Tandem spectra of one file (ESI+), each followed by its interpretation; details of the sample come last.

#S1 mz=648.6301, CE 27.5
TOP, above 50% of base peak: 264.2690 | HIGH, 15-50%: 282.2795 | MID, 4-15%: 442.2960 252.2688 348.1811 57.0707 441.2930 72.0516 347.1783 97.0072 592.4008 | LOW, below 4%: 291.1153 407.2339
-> Ion C42H82NO3+, likely [M+H]+ of C42H81NO3; structure open. Observed at 15.1 min.
Annotated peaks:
- m/z 57.0707 C4H9+
- m/z 252.2688 C17H34N+
- m/z 264.2690 C18H34N+
- m/z 282.2795 C18H36NO+

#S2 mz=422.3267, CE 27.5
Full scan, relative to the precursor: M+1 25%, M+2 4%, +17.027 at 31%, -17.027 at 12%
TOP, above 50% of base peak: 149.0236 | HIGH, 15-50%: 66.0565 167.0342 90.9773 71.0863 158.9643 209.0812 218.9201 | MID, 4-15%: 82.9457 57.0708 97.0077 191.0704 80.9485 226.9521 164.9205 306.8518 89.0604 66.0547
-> The ion is C25H44NO4+. Likely class: Benzene and substituted derivatives. Observed at 5.6 min.
Possible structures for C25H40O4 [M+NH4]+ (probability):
- 3-O-nonyl 1-O-octyl benzene-1,3-dicarboxylate, CCCCCCCCCOC(=O)c1cccc(C(=O)OCCCCCCCC)c1 0.04
- 1-O-propyl 3-O-tetradecyl benzene-1,3-dicarboxylate, CCCCCCCCCCCCCCOC(=O)c1cccc(C(=O)OCCC)c1 0.04
- 1-O-propyl 4-O-tetradecyl benzene-1,4-dicarboxylate, CCCCCCCCCCCCCCOC(=O)c1ccc(C(=O)OCCC)cc1 0.04
- something else 0.88
Annotated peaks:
- m/z 57.0708 C4H9+
- m/z 71.0863 C5H11+
- m/z 149.0236 C8H5O3+
- m/z 167.0342 C8H7O4+
- m/z 191.0704 C11H11O3+
- m/z 209.0812 C11H13O4+

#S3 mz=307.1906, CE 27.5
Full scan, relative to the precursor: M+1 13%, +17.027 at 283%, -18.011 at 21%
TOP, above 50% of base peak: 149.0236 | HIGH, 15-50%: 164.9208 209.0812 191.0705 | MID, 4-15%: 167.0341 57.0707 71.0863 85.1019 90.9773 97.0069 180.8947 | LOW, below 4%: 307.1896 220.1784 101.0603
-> Ion C18H27O4+, likely [M+H]+ of C18H26O4; structure open. Observed at 7.7 min.
Annotated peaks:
- m/z 57.0707 C4H9+
- m/z 71.0863 C5H11+
- m/z 85.1019 C6H13+
- m/z 149.0236 C8H5O3+ (loss of C10H22O)
- m/z 167.0341 C8H7O4+ (loss of C10H20)
- m/z 191.0705 C11H11O3+ (loss of C7H16O)
- m/z 209.0812 C11H13O4+ (loss of C7H14)
- m/z 307.1896 C18H27O4+ (precursor)

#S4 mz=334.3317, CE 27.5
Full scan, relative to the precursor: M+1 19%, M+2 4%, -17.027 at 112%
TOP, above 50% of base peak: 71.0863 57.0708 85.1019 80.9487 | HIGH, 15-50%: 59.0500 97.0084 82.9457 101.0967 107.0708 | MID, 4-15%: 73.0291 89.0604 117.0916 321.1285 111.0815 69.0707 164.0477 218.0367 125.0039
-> The ion is C19H44NO3+. This ion alone may not settle the call. Observed at 5.2 min.
Annotated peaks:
- m/z 57.0708 C4H9+
- m/z 59.0500 C3H7O+
- m/z 69.0707 C5H9+
- m/z 71.0863 C5H11+
- m/z 73.0291 C3H5O2+
- m/z 85.1019 C6H13+
- m/z 101.0967 C6H13O+
- m/z 107.0708 C4H11O3+
- m/z 111.0815 C7H11O+
- m/z 117.0916 C6H13O2+

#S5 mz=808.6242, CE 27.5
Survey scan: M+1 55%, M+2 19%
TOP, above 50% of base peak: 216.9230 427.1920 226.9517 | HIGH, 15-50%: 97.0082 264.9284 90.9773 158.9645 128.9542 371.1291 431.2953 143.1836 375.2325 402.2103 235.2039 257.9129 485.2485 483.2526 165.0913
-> No confident match or formula. Observed at 14.2 min.

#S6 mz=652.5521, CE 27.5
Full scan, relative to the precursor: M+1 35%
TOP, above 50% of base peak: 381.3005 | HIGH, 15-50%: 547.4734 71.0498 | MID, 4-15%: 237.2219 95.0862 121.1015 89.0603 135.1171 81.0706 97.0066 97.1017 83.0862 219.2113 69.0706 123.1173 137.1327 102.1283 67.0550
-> The ion is C39H74NO6+. Observed at 12.5 min.
Annotated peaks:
- m/z 67.0550 C5H7+
- m/z 69.0706 C5H9+
- m/z 71.0498 C4H7O+
- m/z 81.0706 C6H9+
- m/z 83.0862 C6H11+
- m/z 95.0862 C7H11+
- m/z 97.1017 C7H13+
- m/z 121.1015 C9H13+
- m/z 123.1173 C9H15+
- m/z 135.1171 C10H15+
- m/z 137.1327 C10H17+
- m/z 219.2113 C16H27+
- m/z 237.2219 C16H29O+
- m/z 381.3005 C23H41O4+
- m/z 547.4734 C35H63O4+ (loss of C4H11NO2)

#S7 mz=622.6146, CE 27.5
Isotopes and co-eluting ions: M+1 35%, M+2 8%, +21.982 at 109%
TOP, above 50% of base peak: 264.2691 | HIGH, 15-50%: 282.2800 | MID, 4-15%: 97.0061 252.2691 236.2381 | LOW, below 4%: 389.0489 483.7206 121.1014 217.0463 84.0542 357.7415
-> Lipid: Cer 18:1;O2/22:0 (C40H79NO3, [M+H]+). Observed at 15.6 min.
Annotated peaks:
- m/z 236.2381 C16H30N+
- m/z 252.2691 C17H34N+
- m/z 264.2691 C18H34N+
- m/z 282.2800 C18H36NO+

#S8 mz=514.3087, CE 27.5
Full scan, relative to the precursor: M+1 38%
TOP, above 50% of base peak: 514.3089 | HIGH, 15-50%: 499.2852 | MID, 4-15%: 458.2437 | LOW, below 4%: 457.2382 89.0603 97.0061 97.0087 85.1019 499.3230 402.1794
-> Unassigned. Observed at 9.9 min.

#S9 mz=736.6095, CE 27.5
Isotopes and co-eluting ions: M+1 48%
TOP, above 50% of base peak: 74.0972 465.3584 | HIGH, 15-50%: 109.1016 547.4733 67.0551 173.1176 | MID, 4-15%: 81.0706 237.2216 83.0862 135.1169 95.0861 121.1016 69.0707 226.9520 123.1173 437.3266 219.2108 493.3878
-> The ion is C44H82NO7+. Observed at 11.3 min.
Annotated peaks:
- m/z 67.0551 C5H7+
- m/z 69.0707 C5H9+
- m/z 81.0706 C6H9+
- m/z 83.0862 C6H11+
- m/z 95.0861 C7H11+
- m/z 109.1016 C8H13+
- m/z 121.1016 C9H13+
- m/z 123.1173 C9H15+
- m/z 135.1169 C10H15+
- m/z 173.1176 C9H17O3+
- m/z 219.2108 C16H27+
- m/z 237.2216 C16H29O+
- m/z 437.3266 C26H45O5+
- m/z 465.3584 C28H49O5+
- m/z 547.4733 C35H63O4+ (loss of C9H19NO3)

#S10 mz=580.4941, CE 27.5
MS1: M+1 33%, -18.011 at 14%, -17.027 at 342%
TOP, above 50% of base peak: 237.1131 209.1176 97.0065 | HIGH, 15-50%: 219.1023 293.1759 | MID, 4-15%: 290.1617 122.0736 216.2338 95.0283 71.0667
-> The ion is C35H66NO5+. This ion alone may not settle the call. Observed at 10.6 min.
Annotated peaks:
- m/z 122.0736 C8H10O+•
- m/z 209.1176 C12H17O3+
- m/z 216.2338 C13H30NO+
- m/z 219.1023 C13H15O3+
- m/z 237.1131 C13H17O4+
- m/z 293.1759 C17H25O4+

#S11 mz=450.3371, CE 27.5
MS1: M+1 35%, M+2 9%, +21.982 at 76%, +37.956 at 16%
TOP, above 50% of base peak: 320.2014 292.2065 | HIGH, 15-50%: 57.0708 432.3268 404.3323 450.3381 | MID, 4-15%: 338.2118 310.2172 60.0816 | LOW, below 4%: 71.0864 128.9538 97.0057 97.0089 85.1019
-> Level 4: C30H43NO2 | [M+H]+. Observed at 6.5 min.
Annotated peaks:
- m/z 57.0708 C4H9+
- m/z 60.0816 C3H10N+
- m/z 292.2065 C21H26N+ (loss of C9H18O2)
- m/z 310.2172 C21H28NO+ (loss of C9H16O)
- m/z 320.2014 C22H26NO+ (loss of C8H18O)
- m/z 338.2118 C22H28NO2+ (loss of C8H16)
- m/z 404.3323 C29H42N+ (loss of CH2O2)
- m/z 432.3268 C30H42NO+ (loss of H2O)
- m/z 450.3381 C30H44NO2+ (precursor)

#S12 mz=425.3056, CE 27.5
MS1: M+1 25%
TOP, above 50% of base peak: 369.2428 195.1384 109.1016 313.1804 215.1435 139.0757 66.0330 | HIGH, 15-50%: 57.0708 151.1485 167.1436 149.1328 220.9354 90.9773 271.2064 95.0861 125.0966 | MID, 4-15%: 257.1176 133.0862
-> The ion is C28H41O3+. Observed at 4.5 min.
Annotated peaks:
- m/z 57.0708 C4H9+
- m/z 95.0861 C7H11+
- m/z 109.1016 C8H13+
- m/z 125.0966 C8H13O+
- m/z 139.0757 C8H11O2+
- m/z 149.1328 C11H17+
- m/z 151.1485 C11H19+
- m/z 167.1436 C11H19O+
- m/z 195.1384 C12H19O2+
- m/z 215.1435 C15H19O+
- m/z 257.1176 C16H17O3+ (loss of C12H24)
- m/z 271.2064 C19H27O+ (loss of C9H14O2)
- m/z 313.1804 C20H25O3+ (loss of C8H16)
- m/z 369.2428 C24H33O3+ (loss of C4H8)

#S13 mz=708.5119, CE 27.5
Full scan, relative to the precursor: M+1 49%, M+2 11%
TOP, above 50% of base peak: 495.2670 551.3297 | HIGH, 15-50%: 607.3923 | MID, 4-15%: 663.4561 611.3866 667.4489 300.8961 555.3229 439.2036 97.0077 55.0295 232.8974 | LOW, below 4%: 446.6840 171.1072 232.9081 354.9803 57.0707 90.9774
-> Unknown. Observed at 12.9 min.

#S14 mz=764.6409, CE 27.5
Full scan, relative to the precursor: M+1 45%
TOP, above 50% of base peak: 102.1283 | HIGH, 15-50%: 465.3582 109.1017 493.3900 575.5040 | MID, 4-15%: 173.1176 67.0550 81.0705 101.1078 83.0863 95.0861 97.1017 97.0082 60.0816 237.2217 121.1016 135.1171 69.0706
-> The ion is C46H86NO7+. Likely class: Glycerolipids. Observed at 12.5 min.
Annotated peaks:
- m/z 67.0550 C5H7+
- m/z 69.0706 C5H9+
- m/z 81.0705 C6H9+
- m/z 83.0863 C6H11+
- m/z 95.0861 C7H11+
- m/z 97.1017 C7H13+
- m/z 109.1017 C8H13+
- m/z 121.1016 C9H13+
- m/z 135.1171 C10H15+
- m/z 173.1176 C9H17O3+
- m/z 237.2217 C16H29O+
- m/z 465.3582 C28H49O5+
- m/z 493.3900 C30H53O5+
- m/z 575.5040 C37H67O4+ (loss of C9H19NO3)

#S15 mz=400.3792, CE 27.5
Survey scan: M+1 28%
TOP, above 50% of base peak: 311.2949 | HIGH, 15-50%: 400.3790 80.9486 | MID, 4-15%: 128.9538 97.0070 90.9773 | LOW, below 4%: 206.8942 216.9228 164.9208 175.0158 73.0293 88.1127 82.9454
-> The ion is C24H50NO3+. Observed at 4.1 min.
Possible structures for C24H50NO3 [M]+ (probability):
- 2-hydroxyethyl-dimethyl-(2-octadecanoyloxyethyl)azanium, CCCCCCCCCCCCCCCCCC(=O)OCC[N+](C)(C)CCO 0.43
- something else 0.57
Annotated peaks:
- m/z 311.2949 C20H39O2+ (loss of C4H11NO)
- m/z 400.3790 C24H50NO3+ (precursor)

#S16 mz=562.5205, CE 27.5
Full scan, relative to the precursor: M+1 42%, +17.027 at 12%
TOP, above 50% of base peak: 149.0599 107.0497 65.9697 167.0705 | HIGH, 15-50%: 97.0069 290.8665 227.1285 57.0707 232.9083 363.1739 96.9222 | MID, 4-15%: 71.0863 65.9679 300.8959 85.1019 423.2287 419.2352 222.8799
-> Ion C36H68NO3+, likely [M+NH4]+ of C36H64O3; structure open. Likely class: Fatty Acyls. Observed at 13.5 min.
Possible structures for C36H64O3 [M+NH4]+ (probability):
- CCCCCCCCCCCCCCCCCCCCCCCCCCCOC(=O)CCc1ccc(O)cc1 (in silico) 0.09
- nonadecyl 3-(3,5-ditert-butyl-4-hydroxyphenyl)propanoate, CCCCCCCCCCCCCCCCCCCOC(=O)CCc1cc(C(C)(C)C)c(O)c(C(C)(C)C)c1 (in silico) 0.04
- CCCCCCCCCCCCCCCCCCOC(=O)CCc1cc(C(C)(C)C)c(O)c(C(C)(C)CC)c1 0.03
- CCCCCCCCCCCCCCCCCC(C)OC(=O)CCc1cc(C(C)(C)C)c(O)c(C(C)(C)C)c1 0.03
- something else 0.81
Annotated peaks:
- m/z 57.0707 C4H9+
- m/z 71.0863 C5H11+
- m/z 85.1019 C6H13+
- m/z 107.0497 C7H7O+
- m/z 149.0599 C9H9O2+
- m/z 167.0705 C9H11O3+

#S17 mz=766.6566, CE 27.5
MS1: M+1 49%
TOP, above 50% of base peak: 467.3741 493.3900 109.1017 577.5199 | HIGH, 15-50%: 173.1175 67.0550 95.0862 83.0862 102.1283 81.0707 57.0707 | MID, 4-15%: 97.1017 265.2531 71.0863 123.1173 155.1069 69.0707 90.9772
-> The ion is C46H88NO7+. Likely class: Glycerolipids. Observed at 13.9 min.
Annotated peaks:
- m/z 57.0707 C4H9+
- m/z 67.0550 C5H7+
- m/z 69.0707 C5H9+
- m/z 71.0863 C5H11+
- m/z 81.0707 C6H9+
- m/z 83.0862 C6H11+
- m/z 95.0862 C7H11+
- m/z 97.1017 C7H13+
- m/z 109.1017 C8H13+
- m/z 123.1173 C9H15+
- m/z 155.1069 C9H15O2+
- m/z 173.1175 C9H17O3+
- m/z 265.2531 C18H33O+
- m/z 467.3741 C28H51O5+
- m/z 493.3900 C30H53O5+
- m/z 577.5199 C37H69O4+ (loss of C9H19NO3)

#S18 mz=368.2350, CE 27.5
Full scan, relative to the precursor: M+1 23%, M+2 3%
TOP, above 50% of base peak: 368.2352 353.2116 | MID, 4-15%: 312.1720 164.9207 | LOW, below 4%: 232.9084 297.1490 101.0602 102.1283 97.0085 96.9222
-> No confident match or formula. Observed at 5.9 min.

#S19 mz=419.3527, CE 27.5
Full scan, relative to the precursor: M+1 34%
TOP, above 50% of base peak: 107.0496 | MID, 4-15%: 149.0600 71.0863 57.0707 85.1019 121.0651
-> The ion is C27H47O3+. Likely class: Fatty Acyls. Observed at 12.9 min.
Annotated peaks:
- m/z 57.0707 C4H9+
- m/z 71.0863 C5H11+
- m/z 85.1019 C6H13+
- m/z 107.0496 C7H7O+
- m/z 121.0651 C8H9O+
- m/z 149.0600 C9H9O2+

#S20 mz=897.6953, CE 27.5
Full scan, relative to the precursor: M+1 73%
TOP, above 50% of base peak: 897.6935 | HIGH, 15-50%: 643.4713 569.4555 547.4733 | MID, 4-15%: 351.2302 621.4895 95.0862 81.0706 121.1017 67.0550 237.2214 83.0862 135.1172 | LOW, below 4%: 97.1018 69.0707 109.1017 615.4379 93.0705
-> Ion C57H94NaO6+, likely [M+Na]+ of C57H94O6; structure open. Observed at 17.5 min.
Annotated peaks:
- m/z 67.0550 C5H7+
- m/z 69.0707 C5H9+
- m/z 81.0706 C6H9+
- m/z 83.0862 C6H11+
- m/z 93.0705 C7H9+
- m/z 95.0862 C7H11+
- m/z 97.1018 C7H13+
- m/z 109.1017 C8H13+
- m/z 121.1017 C9H13+
- m/z 135.1172 C10H15+
- m/z 237.2214 C16H29O+
- m/z 351.2302 C22H32NaO2+
- m/z 569.4555 C35H62NaO4+
- m/z 643.4713 C41H64NaO4+
- m/z 897.6935 C57H94NaO6+ (precursor)

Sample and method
Species: Homo sapiens
MS platform: Thermo Q Exactive Orbitrap
Sample: treatment: adipogenic differentiation cocktail; method: hexane phase; reversed phase C18; positive mode; strain: TERT-hWA; material: Adipocyte spheroids; extract: hexane phase; time: day 6
Data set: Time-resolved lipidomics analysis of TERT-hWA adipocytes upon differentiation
